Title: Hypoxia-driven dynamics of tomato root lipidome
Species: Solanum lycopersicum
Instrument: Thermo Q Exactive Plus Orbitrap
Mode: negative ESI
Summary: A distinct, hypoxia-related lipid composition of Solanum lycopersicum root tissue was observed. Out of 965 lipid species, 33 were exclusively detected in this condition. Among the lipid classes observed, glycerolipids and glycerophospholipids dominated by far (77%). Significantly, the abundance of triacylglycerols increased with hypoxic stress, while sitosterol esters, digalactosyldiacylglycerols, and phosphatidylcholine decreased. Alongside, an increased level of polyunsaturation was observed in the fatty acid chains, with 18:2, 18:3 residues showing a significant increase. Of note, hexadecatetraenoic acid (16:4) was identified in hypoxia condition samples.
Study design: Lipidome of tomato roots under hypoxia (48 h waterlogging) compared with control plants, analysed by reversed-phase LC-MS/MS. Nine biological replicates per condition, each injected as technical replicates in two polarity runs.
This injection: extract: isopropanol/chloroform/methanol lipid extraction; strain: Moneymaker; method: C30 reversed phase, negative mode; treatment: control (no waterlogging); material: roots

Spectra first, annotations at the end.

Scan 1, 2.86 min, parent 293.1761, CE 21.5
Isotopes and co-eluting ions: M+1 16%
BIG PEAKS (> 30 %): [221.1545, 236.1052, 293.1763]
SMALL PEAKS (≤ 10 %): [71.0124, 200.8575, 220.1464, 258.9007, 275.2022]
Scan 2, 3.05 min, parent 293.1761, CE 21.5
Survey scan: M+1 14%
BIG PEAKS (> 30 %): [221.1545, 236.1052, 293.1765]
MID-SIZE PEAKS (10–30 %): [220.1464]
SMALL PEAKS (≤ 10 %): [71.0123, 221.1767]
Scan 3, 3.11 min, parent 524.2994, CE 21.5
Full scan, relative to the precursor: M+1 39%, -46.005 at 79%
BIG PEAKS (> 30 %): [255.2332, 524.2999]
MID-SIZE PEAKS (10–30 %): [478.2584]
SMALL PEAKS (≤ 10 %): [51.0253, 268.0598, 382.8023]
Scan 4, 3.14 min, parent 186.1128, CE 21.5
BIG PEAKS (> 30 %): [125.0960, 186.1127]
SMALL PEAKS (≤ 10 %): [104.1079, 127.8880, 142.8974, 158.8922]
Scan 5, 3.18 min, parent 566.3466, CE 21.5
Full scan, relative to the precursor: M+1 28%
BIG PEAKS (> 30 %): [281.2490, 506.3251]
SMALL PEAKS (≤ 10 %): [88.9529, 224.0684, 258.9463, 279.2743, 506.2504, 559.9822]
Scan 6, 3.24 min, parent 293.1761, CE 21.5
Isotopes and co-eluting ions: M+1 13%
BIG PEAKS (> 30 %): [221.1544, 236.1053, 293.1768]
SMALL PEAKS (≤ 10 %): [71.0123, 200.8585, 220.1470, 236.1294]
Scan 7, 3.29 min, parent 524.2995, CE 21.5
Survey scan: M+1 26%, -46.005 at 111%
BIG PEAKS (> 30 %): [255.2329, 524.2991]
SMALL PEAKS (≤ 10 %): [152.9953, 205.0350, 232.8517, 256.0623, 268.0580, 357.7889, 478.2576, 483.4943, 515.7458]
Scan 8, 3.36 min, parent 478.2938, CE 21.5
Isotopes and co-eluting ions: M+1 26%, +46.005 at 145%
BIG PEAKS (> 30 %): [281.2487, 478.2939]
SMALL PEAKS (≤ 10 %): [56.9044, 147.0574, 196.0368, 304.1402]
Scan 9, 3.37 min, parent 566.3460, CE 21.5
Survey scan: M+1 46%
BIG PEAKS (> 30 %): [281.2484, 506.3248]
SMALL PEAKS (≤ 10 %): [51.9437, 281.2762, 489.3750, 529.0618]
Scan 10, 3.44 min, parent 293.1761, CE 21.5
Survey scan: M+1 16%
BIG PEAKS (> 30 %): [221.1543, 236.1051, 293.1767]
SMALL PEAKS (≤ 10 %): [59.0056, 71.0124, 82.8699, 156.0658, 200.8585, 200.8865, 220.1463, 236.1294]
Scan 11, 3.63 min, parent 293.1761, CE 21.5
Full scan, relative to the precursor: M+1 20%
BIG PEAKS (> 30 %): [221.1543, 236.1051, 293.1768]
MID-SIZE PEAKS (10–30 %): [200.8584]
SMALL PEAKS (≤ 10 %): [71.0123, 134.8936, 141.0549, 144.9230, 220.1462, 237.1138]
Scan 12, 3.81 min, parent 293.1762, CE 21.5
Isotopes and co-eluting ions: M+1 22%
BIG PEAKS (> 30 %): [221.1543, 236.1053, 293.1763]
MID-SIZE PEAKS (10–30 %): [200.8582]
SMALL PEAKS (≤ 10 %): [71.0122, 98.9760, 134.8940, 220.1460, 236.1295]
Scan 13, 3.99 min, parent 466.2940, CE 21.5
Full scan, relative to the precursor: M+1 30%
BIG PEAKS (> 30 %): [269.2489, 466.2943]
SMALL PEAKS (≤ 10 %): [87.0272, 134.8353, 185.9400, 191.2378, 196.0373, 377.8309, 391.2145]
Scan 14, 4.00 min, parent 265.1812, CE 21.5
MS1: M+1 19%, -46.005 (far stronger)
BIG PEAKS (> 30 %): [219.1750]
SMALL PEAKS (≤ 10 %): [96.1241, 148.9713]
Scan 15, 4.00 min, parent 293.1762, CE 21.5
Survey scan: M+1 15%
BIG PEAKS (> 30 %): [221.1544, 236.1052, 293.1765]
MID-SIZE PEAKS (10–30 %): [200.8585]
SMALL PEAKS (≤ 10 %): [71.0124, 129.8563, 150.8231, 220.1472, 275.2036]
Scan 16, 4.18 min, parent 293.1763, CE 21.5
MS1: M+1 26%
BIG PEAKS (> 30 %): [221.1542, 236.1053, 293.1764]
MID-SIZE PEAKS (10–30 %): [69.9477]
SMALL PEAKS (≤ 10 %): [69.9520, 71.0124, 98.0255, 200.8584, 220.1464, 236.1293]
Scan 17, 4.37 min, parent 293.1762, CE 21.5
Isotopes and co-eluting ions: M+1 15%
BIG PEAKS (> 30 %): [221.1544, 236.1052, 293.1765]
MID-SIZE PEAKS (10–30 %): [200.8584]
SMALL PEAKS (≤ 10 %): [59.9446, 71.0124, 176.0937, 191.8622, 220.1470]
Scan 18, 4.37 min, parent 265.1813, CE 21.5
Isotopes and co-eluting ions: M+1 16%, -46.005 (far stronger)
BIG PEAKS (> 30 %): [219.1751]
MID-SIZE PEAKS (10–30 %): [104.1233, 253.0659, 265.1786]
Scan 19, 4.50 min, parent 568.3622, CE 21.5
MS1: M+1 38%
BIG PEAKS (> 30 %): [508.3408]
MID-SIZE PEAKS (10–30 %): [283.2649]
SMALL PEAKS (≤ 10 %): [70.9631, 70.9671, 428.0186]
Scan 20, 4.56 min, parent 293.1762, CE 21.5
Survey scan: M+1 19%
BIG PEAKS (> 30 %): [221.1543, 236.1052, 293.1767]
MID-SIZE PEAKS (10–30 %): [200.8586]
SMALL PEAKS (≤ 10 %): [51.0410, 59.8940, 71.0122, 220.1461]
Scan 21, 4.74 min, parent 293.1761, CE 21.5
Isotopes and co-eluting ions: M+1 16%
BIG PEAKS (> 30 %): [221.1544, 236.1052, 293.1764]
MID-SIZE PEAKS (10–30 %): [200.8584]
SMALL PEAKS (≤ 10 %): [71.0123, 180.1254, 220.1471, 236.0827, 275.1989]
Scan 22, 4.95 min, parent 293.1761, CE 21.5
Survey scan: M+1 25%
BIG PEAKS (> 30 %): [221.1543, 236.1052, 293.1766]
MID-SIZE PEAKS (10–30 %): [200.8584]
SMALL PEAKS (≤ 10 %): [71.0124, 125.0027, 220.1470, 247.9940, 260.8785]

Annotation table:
1 (293.1761): Ion formula C17H25O4-; adduct and structure open.
Peaks:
  221.1545 = C14H21O2- (loss of C3H4O2)
  236.1052 = C13H16O4-•
  293.1763 = C17H25O4- precursor
2 (293.1761): Ion formula C17H25O4-; adduct and structure open.
Peaks:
  220.1464 = C14H20O2-•
  221.1545 = C14H21O2- (loss of C3H4O2)
  236.1052 = C13H16O4-•
  293.1765 = C17H25O4- precursor
3 (524.2994): Ion formula C24H47NO9P-; adduct and structure open. Likely class: Glycerophospholipids.
Peaks:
  255.2332 = C16H31O2-
  268.0598 = C8H15NO7P-
  478.2584 = C22H41NO8P- (loss of C2H6O)
  524.2999 = C24H47NO9P- precursor
4 (186.1128): Not annotated.
5 (566.3466): LPC 18:1, C26H52NO7P, [M+HCOO]-; lysophosphatidylcholine by its class-specific fragments. The chain is known only by its carbons and double bonds.
Peaks:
  281.2490 = C18H33O2-
  506.3251 = C25H49NO7P- (loss of C2H4O2)
6 (293.1761): Ion formula C17H25O4-; adduct and structure open.
Peaks:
  221.1544 = C14H21O2- (loss of C3H4O2)
  236.1053 = C13H16O4-•
  293.1768 = C17H25O4- precursor
7 (524.2995): Ion formula C24H47NO9P-; adduct and structure open. Likely class: Glycerophospholipids.
Peaks:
  255.2329 = C16H31O2-
  478.2576 = C22H41NO8P- (loss of C2H6O)
  524.2991 = C24H47NO9P- precursor
8 (478.2938): Level 3: LPE 18:1 | C23H46NO7P | [M-H]-.
Peaks:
  281.2487 = C18H33O2-
  478.2939 = C23H45NO7P- precursor
9 (566.3460): Fragments are those of a lysophosphatidylcholine. Mass fits LPC 18:1, C26H52NO7P, as [M+HCOO]-.
Peaks:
  281.2484 = C18H33O2-
  506.3248 = C25H49NO7P- (loss of C2H4O2)
10 (293.1761): Ion formula C17H25O4-; adduct and structure open.
Peaks:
  221.1543 = C14H21O2- (loss of C3H4O2)
  236.1051 = C13H16O4-•
  293.1767 = C17H25O4- precursor
11 (293.1761): Likely formula C17H26O4 ([M-H]-, ion C17H25O4-).
Peaks:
  221.1543 = C14H21O2- (loss of C3H4O2)
  236.1051 = C13H16O4-•
  293.1768 = C17H25O4- precursor
Candidates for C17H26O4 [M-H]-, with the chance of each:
  CC(C)(C)C1=CC(O)(CCC(=O)O)C=C(C(C)(C)C)C1=O: 0.36
  CCOC(=O)C1=CC(O)(C(C)(C)C)C(=O)C(C(C)(C)C)=C1: 0.04
  (3,5-ditert-butyl-4-hydroxyphenyl) 3-hydroxypropanoate, CC(C)(C)c1cc(OC(=O)CCO)cc(C(C)(C)C)c1O: 0.04
  none of these: 0.56
12 (293.1762): Likely formula C17H26O4 ([M-H]-, ion C17H25O4-).
Peaks:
  221.1543 = C14H21O2- (loss of C3H4O2)
  236.1053 = C13H16O4-•
  293.1763 = C17H25O4- precursor
Candidates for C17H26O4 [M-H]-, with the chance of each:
  CC(C)(C)C1=CC(O)(CCC(=O)O)C=C(C(C)(C)C)C1=O: 0.36
  CCOC(=O)C1=CC(O)(C(C)(C)C)C(=O)C(C(C)(C)C)=C1: 0.04
  (3,5-ditert-butyl-4-hydroxyphenyl) 3-hydroxypropanoate, CC(C)(C)c1cc(OC(=O)CCO)cc(C(C)(C)C)c1O: 0.04
  none of these: 0.56
13 (466.2940): Fragments are those of a lysophosphatidylethanolamine. Mass fits LPE 17:0, C22H46NO7P, as [M-H]-.
Peaks:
  196.0373 = C5H11NO5P-
  269.2489 = C17H33O2-
  466.2943 = C22H45NO7P- precursor
14 (265.1812): Ion formula C16H25O3-; adduct and structure open.
Peaks:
  219.1750 = C15H23O- (loss of CH2O2)
15 (293.1762): Likely formula C17H26O4 ([M-H]-, ion C17H25O4-).
Peaks:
  221.1544 = C14H21O2- (loss of C3H4O2)
  236.1052 = C13H16O4-•
  293.1765 = C17H25O4- precursor
Candidates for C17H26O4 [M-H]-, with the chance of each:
  CC(C)(C)C1=CC(O)(CCC(=O)O)C=C(C(C)(C)C)C1=O: 0.37
  CCOC(=O)C1=CC(O)(C(C)(C)C)C(=O)C(C(C)(C)C)=C1: 0.04
  (3,5-ditert-butyl-4-hydroxyphenyl) 3-hydroxypropanoate, CC(C)(C)c1cc(OC(=O)CCO)cc(C(C)(C)C)c1O: 0.04
  none of these: 0.55
16 (293.1763): Likely formula C17H26O4 ([M-H]-, ion C17H25O4-).
Peaks:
  221.1542 = C14H21O2- (loss of C3H4O2)
  236.1053 = C13H16O4-•
  293.1764 = C17H25O4- precursor
Candidates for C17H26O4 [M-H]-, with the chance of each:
  CC(C)(C)C1=CC(O)(CCC(=O)O)C=C(C(C)(C)C)C1=O: 0.36
  CCOC(=O)C1=CC(O)(C(C)(C)C)C(=O)C(C(C)(C)C)=C1: 0.04
  (3,5-ditert-butyl-4-hydroxyphenyl) 3-hydroxypropanoate, CC(C)(C)c1cc(OC(=O)CCO)cc(C(C)(C)C)c1O: 0.04
  none of these: 0.56
17 (293.1762): Likely formula C17H26O4 ([M-H]-, ion C17H25O4-).
Peaks:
  221.1544 = C14H21O2- (loss of C3H4O2)
  236.1052 = C13H16O4-•
  293.1765 = C17H25O4- precursor
Candidates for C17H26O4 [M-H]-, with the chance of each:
  CC(C)(C)C1=CC(O)(CCC(=O)O)C=C(C(C)(C)C)C1=O: 0.37
  CCOC(=O)C1=CC(O)(C(C)(C)C)C(=O)C(C(C)(C)C)=C1: 0.04
  (3,5-ditert-butyl-4-hydroxyphenyl) 3-hydroxypropanoate, CC(C)(C)c1cc(OC(=O)CCO)cc(C(C)(C)C)c1O: 0.04
  none of these: 0.55
18 (265.1813): Ion formula C16H25O3-; adduct and structure open.
Peaks:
  219.1751 = C15H23O- (loss of CH2O2)
  265.1786 = C16H25O3- precursor
19 (568.3622): Lipid: LPC 18:0 (C26H54NO7P, [M+HCOO]-). The spectrum gives chain length, not branching or attachment site.
Peaks:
  283.2649 = C18H35O2-
  508.3408 = C25H51NO7P- (loss of C2H4O2)
20 (293.1762): Likely formula C17H26O4 ([M-H]-, ion C17H25O4-).
Peaks:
  221.1543 = C14H21O2- (loss of C3H4O2)
  236.1052 = C13H16O4-•
  293.1767 = C17H25O4- precursor
Candidates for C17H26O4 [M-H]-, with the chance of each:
  CC(C)(C)C1=CC(O)(CCC(=O)O)C=C(C(C)(C)C)C1=O: 0.37
  CCOC(=O)C1=CC(O)(C(C)(C)C)C(=O)C(C(C)(C)C)=C1: 0.04
  (3,5-ditert-butyl-4-hydroxyphenyl) 3-hydroxypropanoate, CC(C)(C)c1cc(OC(=O)CCO)cc(C(C)(C)C)c1O: 0.04
  none of these: 0.55
21 (293.1761): Ion formula C17H25O4-; adduct and structure open.
Peaks:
  221.1544 = C14H21O2- (loss of C3H4O2)
  236.1052 = C13H16O4-•
  293.1764 = C17H25O4- precursor
22 (293.1761): Likely formula C17H26O4 ([M-H]-, ion C17H25O4-).
Peaks:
  221.1543 = C14H21O2- (loss of C3H4O2)
  236.1052 = C13H16O4-•
  293.1766 = C17H25O4- precursor
Candidates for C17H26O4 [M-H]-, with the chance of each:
  CC(C)(C)C1=CC(O)(CCC(=O)O)C=C(C(C)(C)C)C1=O: 0.37
  CCOC(=O)C1=CC(O)(C(C)(C)C)C(=O)C(C(C)(C)C)=C1: 0.04
  (3,5-ditert-butyl-4-hydroxyphenyl) 3-hydroxypropanoate, CC(C)(C)c1cc(OC(=O)CCO)cc(C(C)(C)C)c1O: 0.04
  none of these: 0.55
